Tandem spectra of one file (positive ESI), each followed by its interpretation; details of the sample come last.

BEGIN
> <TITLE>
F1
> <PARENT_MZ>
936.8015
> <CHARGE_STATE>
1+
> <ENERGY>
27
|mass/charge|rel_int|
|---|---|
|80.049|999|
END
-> The ion is C58H107NNaO6+. This ion alone may not settle the call. Confidence 0.97. RT 14.9 min.
Fragment ions: 80.049 = C5H6N+

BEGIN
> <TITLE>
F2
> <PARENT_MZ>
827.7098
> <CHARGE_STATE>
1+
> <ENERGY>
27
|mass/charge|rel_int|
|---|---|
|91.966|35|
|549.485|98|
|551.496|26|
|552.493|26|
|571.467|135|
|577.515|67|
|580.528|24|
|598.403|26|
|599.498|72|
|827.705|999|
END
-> Tentative composition C51H96NaO6+. RT 14.9 min.
Fragment ions: 827.705 = C51H96NaO6+ (precursor) | 599.498 = C37H68NaO4+ | 571.467 = C35H64NaO4+ | 551.496 = C33H68NaO4+ | 549.485 = C35H65O4+

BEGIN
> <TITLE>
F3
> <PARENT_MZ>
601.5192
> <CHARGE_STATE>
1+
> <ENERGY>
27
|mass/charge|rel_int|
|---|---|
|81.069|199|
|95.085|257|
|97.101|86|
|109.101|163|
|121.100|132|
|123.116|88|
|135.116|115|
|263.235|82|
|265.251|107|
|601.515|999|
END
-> The ion is C39H69O4+. Confidence 1.00. RT 14.8 min.
Fragment ions: 601.515 = C39H69O4+ (precursor) | 265.251 = C18H33O+ | 263.235 = C18H31O+ | 135.116 = C10H15+ | 123.116 = C9H15+ | 121.100 = C9H13+ | 109.101 = C8H13+ | 97.101 = C7H13+ | 95.085 = C7H11+ | 81.069 = C6H9+

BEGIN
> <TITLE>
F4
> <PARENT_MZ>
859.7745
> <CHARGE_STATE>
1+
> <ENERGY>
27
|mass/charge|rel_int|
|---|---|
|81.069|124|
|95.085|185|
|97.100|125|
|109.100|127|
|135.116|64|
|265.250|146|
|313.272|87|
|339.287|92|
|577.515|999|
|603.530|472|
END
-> Ion C55H103O6+, likely [M+H]+ of C55H102O6; structure open. Confidence 0.95. RT 15.2 min.
Fragment ions: 603.530 = C39H71O4+ | 577.515 = C37H69O4+ | 339.287 = C21H39O3+ | 313.272 = C19H37O3+ | 265.250 = C18H33O+ | 135.116 = C10H15+ | 109.100 = C8H13+ | 97.100 = C7H13+ | 95.085 = C7H11+ | 81.069 = C6H9+

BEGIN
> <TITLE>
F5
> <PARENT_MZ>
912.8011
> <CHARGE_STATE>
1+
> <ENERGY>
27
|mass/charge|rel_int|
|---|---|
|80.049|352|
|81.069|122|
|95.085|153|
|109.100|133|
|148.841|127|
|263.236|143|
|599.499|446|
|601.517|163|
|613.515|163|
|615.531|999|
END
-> The ion is C58H106NO6+. Confidence 1.00. RT 14.9 min.
Fragment ions: 615.531 = C40H71O4+ | 613.515 = C40H69O4+ | 601.517 = C39H69O4+ | 599.499 = C39H67O4+ | 263.236 = C18H31O+ | 109.100 = C8H13+ | 95.085 = C7H11+ | 81.069 = C6H9+

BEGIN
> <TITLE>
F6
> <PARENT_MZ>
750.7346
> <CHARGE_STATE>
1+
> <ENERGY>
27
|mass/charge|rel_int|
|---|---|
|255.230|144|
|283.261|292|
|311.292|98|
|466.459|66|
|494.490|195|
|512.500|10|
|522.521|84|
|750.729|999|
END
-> Tentative composition C48H96NO4+. Confidence 0.53. RT 15.1 min.
Fragment ions: 750.729 = C48H96NO4+ (precursor) | 522.521 = C34H68NO2+ | 494.490 = C32H64NO2+ | 466.459 = C30H60NO2+ | 311.292 = C20H39O2+ | 283.261 = C18H35O2+ | 255.230 = C16H31O2+

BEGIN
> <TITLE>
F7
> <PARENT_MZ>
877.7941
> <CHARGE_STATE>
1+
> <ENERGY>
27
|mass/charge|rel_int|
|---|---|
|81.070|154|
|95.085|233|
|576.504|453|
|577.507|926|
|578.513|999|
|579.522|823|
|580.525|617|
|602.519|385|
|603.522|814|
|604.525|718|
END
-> The ion is C54H105N2O6+. This ion alone may not settle the call. Confidence 0.94. RT 14.8 min.
Fragment ions: 604.525 = C38H70NO4+ | 580.525 = C36H70NO4+ | 578.513 = C36H68NO4+ | 95.085 = C7H11+ | 81.070 = C6H9+

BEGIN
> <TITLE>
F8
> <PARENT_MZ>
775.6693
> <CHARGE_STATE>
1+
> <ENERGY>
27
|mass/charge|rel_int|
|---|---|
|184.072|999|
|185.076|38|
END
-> Lipid: SM 39:0;O2 (C44H91N2O6P, [M+H]+). Sum composition; the individual chains are not resolved. RT 13.5 min.
Fragment ions: 184.072 = C5H15NO4P+

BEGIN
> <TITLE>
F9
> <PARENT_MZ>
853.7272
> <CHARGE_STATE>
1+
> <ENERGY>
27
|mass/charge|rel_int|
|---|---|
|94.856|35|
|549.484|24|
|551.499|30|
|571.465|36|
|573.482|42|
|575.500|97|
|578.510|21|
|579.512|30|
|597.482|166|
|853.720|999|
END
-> Ion C53H98NaO6+, likely [M+Na]+ of C53H98O6; structure open. Likely class: Glycerolipids. Confidence 0.91. RT 14.9 min.
Fragment ions: 853.720 = C53H98NaO6+ (precursor) | 597.482 = C37H66NaO4+ | 573.482 = C35H66NaO4+ | 571.465 = C35H64NaO4+

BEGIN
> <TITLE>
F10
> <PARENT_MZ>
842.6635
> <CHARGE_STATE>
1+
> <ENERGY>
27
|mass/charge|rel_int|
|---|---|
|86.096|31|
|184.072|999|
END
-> Lipid: PC 40:2 (C48H92NO8P, [M+H]+). Only the total of carbons and double bonds is known. RT 13.7 min.
Fragment ions: 184.072 = C5H15NO4P+

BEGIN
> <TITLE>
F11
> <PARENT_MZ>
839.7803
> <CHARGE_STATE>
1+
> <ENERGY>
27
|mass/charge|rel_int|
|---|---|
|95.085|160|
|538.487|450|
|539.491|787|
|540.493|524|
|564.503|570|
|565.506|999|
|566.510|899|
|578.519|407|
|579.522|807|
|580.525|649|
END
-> The ion is C51H103N2O6+. This ion alone may not settle the call. Confidence 0.97. RT 15.0 min.
Fragment ions: 580.525 = C36H70NO4+ | 566.510 = C35H68NO4+ | 540.493 = C33H66NO4+ | 95.085 = C7H11+

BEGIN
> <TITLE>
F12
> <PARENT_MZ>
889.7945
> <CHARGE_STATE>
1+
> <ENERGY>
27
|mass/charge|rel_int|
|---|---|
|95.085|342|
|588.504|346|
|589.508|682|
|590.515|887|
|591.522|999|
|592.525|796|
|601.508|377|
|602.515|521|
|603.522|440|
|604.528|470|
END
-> The ion is C55H105N2O6+. This ion alone may not settle the call. Confidence 0.93. RT 14.8 min.
Fragment ions: 604.528 = C38H70NO4+ | 592.525 = C37H70NO4+ | 591.522 = C37H69NO4+• | 95.085 = C7H11+

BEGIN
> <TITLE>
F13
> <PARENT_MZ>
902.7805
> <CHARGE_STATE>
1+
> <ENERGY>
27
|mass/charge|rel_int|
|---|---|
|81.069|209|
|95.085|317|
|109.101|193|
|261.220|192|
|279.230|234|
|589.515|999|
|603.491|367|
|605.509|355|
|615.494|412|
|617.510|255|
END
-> The ion is C56H104NO7+. Confidence 0.93. RT 14.0 min.
Fragment ions: 617.510 = C39H69O5+ | 615.494 = C39H67O5+ | 605.509 = C38H69O5+ | 589.515 = C38H69O4+ | 279.230 = C18H31O2+ | 261.220 = C18H29O+ | 109.101 = C8H13+ | 95.085 = C7H11+ | 81.069 = C6H9+

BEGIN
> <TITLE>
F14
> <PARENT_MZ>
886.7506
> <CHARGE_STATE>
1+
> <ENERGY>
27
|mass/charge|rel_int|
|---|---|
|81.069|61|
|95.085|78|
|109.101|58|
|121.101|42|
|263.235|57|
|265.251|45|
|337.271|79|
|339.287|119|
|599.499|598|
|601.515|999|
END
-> The ion is C53H101NNaO7+. This ion alone may not settle the call. Confidence 0.94. RT 14.0 min.
Fragment ions: 599.499 = C37H68NaO4+ | 339.287 = C21H39O3+ | 337.271 = C21H37O3+ | 265.251 = C18H33O+ | 263.235 = C18H31O+ | 121.101 = C9H13+ | 109.101 = C8H13+ | 95.085 = C7H11+ | 81.069 = C6H9+

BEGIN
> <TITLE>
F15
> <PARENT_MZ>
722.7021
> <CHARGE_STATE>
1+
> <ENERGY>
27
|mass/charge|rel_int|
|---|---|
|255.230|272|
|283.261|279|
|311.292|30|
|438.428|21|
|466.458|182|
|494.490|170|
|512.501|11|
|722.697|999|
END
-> Tentative composition C46H92NO4+. Confidence 0.53. RT 14.8 min.
Fragment ions: 722.697 = C46H92NO4+ (precursor) | 494.490 = C32H64NO2+ | 466.458 = C30H60NO2+ | 438.428 = C28H56NO2+ | 311.292 = C20H39O2+ | 283.261 = C18H35O2+ | 255.230 = C16H31O2+

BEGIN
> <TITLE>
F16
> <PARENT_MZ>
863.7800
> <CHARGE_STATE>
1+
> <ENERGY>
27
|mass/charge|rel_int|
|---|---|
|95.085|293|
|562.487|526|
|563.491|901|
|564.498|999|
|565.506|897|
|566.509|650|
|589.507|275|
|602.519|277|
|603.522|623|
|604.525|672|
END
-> The ion is C53H103N2O6+. This ion alone may not settle the call. Confidence 0.97. RT 14.7 min.
Fragment ions: 604.525 = C38H70NO4+ | 566.509 = C35H68NO4+ | 564.498 = C35H66NO4+ | 95.085 = C7H11+

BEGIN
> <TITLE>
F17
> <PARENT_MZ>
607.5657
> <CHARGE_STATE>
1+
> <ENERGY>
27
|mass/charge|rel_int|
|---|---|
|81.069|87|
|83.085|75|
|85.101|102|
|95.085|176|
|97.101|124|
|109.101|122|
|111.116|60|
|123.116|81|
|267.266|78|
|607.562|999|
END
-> The ion is C39H75O4+. Likely class: Glycerolipids. Confidence 1.00. RT 13.4 min.
Fragment ions: 607.562 = C39H75O4+ (precursor) | 267.266 = C18H35O+ | 123.116 = C9H15+ | 111.116 = C8H15+ | 109.101 = C8H13+ | 97.101 = C7H13+ | 95.085 = C7H11+ | 85.101 = C6H13+ | 83.085 = C6H11+ | 81.069 = C6H9+

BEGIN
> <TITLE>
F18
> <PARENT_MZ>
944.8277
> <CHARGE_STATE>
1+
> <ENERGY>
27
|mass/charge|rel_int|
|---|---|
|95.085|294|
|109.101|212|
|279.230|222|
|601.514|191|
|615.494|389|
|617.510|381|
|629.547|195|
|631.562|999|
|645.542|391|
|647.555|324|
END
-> The ion is C59H110NO7+. Confidence 0.95. RT 14.5 min.
Fragment ions: 647.555 = C41H75O5+ | 645.542 = C41H73O5+ | 631.562 = C41H75O4+ | 629.547 = C41H73O4+ | 617.510 = C39H69O5+ | 615.494 = C39H67O5+ | 601.514 = C39H69O4+ | 279.230 = C18H31O2+ | 109.101 = C8H13+ | 95.085 = C7H11+

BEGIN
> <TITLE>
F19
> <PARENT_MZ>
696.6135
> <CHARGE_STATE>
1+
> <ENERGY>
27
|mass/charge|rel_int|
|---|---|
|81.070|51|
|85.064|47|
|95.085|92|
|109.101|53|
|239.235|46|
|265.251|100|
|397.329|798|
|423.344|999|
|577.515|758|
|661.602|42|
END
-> Ion C42H82NO6+, likely [M+NH4]+ of C42H78O6; structure open. Confidence 0.97. RT 13.5 min.
Fragment ions: 577.515 = C37H69O4+ (loss of C5H13NO2) | 423.344 = C26H47O4+ | 397.329 = C24H45O4+ | 265.251 = C18H33O+ | 239.235 = C16H31O+ | 109.101 = C8H13+ | 95.085 = C7H11+ | 85.064 = C5H9O+ | 81.070 = C6H9+

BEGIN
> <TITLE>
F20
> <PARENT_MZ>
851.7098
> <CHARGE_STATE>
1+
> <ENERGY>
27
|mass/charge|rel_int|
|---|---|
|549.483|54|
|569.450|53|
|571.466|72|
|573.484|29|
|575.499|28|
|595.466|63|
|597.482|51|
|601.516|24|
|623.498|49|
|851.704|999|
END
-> Ion C53H96NaO6+, likely [M+Na]+ of C53H96O6; structure open. Confidence 0.92. RT 14.6 min.
Fragment ions: 851.704 = C53H96NaO6+ (precursor) | 623.498 = C39H68NaO4+ | 595.466 = C37H64NaO4+ | 571.466 = C35H64NaO4+ | 569.450 = C35H62NaO4+

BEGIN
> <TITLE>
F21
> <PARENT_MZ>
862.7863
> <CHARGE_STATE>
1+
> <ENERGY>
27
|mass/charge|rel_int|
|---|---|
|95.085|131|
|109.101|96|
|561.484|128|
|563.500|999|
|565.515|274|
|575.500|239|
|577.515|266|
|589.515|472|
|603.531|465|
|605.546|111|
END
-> Level 3: TG 51:2 | C54H100O6 | [M+NH4]+. RT 15.1 min.
Fragment ions: 605.546 = C39H73O4+ | 603.531 = C39H71O4+ | 589.515 = C38H69O4+ | 577.515 = C37H69O4+ | 575.500 = C37H67O4+ | 565.515 = C36H69O4+ | 563.500 = C36H67O4+ | 561.484 = C36H65O4+ | 109.101 = C8H13+ | 95.085 = C7H11+

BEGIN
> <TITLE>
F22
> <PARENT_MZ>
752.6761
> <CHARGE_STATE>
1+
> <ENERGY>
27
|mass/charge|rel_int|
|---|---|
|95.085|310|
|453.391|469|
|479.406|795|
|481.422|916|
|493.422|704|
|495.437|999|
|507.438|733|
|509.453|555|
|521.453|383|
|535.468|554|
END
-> [M+NH4]+ of TG 43:1, C46H86O6 (rule-based lipid annotation). RT 14.2 min.
Fragment ions: 535.468 = C34H63O4+ | 521.453 = C33H61O4+ | 509.453 = C32H61O4+ | 507.438 = C32H59O4+ | 495.437 = C31H59O4+ | 493.422 = C31H57O4+ | 481.422 = C30H57O4+ | 479.406 = C30H55O4+ | 453.391 = C28H53O4+ | 95.085 = C7H11+

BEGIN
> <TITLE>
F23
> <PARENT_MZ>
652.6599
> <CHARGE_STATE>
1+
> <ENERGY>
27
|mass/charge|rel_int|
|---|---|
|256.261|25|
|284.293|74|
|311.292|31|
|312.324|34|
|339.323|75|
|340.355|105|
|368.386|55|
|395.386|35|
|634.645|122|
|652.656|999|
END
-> Ion C42H86NO3+, likely [M+H]+ of C42H85NO3; structure open. Confidence 0.98. RT 13.8 min.
Fragment ions: 652.656 = C42H86NO3+ (precursor) | 634.645 = C42H84NO2+ (loss of H2O) | 395.386 = C26H51O2+ | 368.386 = C24H50NO+ | 340.355 = C22H46NO+ | 339.323 = C22H43O2+ | 312.324 = C20H42NO+ | 311.292 = C20H39O2+ | 284.293 = C18H38NO+ | 256.261 = C16H34NO+

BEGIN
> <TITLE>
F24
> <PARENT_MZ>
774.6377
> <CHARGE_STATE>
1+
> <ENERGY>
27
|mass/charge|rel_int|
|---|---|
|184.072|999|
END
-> Lipid PC O-36:1 (C44H88NO7P, [M+H]+); chains and positions are not fixed. Confidence 0.99. RT 13.6 min.
Fragment ions: 184.072 = C5H15NO4P+

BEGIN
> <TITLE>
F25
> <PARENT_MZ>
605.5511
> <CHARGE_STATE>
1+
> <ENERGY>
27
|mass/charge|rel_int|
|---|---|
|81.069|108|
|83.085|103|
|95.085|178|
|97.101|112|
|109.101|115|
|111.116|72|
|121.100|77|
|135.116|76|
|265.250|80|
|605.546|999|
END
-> The ion is C39H73O4+. Confidence 1.00. RT 15.4 min.
Fragment ions: 605.546 = C39H73O4+ (precursor) | 265.250 = C18H33O+ | 135.116 = C10H15+ | 121.100 = C9H13+ | 111.116 = C8H15+ | 109.101 = C8H13+ | 97.101 = C7H13+ | 95.085 = C7H11+ | 83.085 = C6H11+ | 81.069 = C6H9+

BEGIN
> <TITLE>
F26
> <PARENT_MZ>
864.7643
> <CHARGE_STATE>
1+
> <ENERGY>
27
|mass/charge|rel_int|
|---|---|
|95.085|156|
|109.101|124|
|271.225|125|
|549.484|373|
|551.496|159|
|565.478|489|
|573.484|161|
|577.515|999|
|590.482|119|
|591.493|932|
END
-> Tentative composition C53H102NO7+. RT 13.6 min.
Fragment ions: 591.493 = C37H67O5+ | 577.515 = C37H69O4+ | 565.478 = C35H65O5+ | 549.484 = C35H65O4+ | 271.225 = C16H31O3+ | 109.101 = C8H13+ | 95.085 = C7H11+

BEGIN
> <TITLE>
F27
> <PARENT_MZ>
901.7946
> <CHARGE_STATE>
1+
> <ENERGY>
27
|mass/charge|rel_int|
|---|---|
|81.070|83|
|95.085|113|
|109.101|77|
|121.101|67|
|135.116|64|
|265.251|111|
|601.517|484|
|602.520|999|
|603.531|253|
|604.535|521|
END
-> C56H105N2O6+ fits the precursor and fragments; [M+NH4]+ of C56H101NO6. Structure not assigned. RT 14.8 min.
Fragment ions: 603.531 = C39H71O4+ | 601.517 = C39H69O4+ | 265.251 = C18H33O+ | 135.116 = C10H15+ | 121.101 = C9H13+ | 109.101 = C8H13+ | 95.085 = C7H11+ | 81.070 = C6H9+

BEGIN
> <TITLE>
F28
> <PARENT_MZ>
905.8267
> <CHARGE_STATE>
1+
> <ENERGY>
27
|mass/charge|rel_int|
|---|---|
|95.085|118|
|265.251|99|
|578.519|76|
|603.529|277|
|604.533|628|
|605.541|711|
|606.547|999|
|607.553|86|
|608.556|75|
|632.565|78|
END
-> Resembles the [M+NH4]+ spectrum of TG 54:2 (m/z 904.8328); the precursor differs by +N -CH. Ion C56H109N2O6+, neutral C56H105NO6. The link is tentative. RT 15.3 min.
Fragment ions: 265.251 = C18H33O+ | 95.085 = C7H11+

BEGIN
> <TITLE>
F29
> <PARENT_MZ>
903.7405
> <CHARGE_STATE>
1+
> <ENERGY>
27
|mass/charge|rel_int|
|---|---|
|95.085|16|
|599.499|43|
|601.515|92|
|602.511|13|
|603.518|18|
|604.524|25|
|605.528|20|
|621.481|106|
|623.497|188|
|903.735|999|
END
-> Ion C57H100NaO6+, likely [M+Na]+ of C57H100O6; structure open. Confidence 0.94. RT 14.7 min.
Fragment ions: 903.735 = C57H100NaO6+ (precursor) | 623.497 = C39H68NaO4+ | 605.528 = C42H69O2+ | 95.085 = C7H11+

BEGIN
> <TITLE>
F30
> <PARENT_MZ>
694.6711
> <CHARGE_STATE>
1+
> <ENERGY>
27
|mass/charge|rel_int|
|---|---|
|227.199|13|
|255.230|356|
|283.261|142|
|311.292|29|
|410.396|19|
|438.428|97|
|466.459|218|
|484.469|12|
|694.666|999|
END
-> Tentative composition C44H88NO4+. Confidence 0.68. RT 14.6 min.
Fragment ions: 694.666 = C44H88NO4+ (precursor) | 466.459 = C30H60NO2+ | 438.428 = C28H56NO2+ | 410.396 = C26H52NO2+ | 311.292 = C20H39O2+ | 283.261 = C18H35O2+ | 255.230 = C16H31O2+

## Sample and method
Species: Helicoverpa armigera
Mass spectrometer: Thermo Fusion Tribrid Orbitrap
Sample metadata: medium: artificial diet; method: positive mode; material: whole larvae; treatment: artificial diet (control); time: late response (48 h); chromatography: Reversed phase; ACQUITY UPLC HSS T3 (100 x 2.1mm,1.8um)
Study: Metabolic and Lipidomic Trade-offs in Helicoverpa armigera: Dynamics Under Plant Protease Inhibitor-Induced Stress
